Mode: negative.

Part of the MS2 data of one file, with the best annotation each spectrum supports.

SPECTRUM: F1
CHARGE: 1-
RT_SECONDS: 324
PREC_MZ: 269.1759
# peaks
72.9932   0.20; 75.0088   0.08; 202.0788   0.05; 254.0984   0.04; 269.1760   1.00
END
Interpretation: Ion formula C15H25O4-; adduct and structure open.
Assigned peaks: 269.1760 = precursor | 75.0088 = C2H3O3- | 72.9932 = C2HO3-

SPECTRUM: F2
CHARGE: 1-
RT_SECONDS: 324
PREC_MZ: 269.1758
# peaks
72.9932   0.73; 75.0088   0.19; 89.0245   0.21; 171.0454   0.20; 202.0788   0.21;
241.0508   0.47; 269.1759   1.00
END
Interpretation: Ion formula C15H25O4-; adduct and structure open.
Assigned peaks: 269.1759 = precursor | 89.0245 = C3H5O3- | 75.0088 = C2H3O3- | 72.9932 = C2HO3-

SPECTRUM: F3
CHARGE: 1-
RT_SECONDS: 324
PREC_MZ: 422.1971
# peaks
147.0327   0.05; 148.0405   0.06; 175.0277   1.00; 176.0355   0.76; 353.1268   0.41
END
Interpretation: Ion formula C25H28NO5-; adduct and structure open.
Assigned peaks: 353.1268 = C20H19NO5-• | 176.0355 = C9H6NO3- | 175.0277 = C9H5NO3-• | 148.0405 = C8H6NO2-

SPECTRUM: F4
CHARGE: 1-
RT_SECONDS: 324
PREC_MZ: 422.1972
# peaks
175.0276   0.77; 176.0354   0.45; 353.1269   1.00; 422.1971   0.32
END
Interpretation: Ion C25H28NO5-, likely [M-H]- of C25H29NO5; structure open.
Assigned peaks: 422.1971 = precursor | 353.1269 = C20H19NO5-• | 176.0354 = C9H6NO3- | 175.0276 = C9H5NO3-•

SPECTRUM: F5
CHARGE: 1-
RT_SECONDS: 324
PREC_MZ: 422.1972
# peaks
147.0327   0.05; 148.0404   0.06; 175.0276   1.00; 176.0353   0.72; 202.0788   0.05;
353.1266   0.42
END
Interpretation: Ion formula C25H28NO5-; adduct and structure open.
Assigned peaks: 353.1266 = C20H19NO5-• | 176.0353 = C9H6NO3- | 175.0276 = C9H5NO3-• | 148.0404 = C8H6NO2-
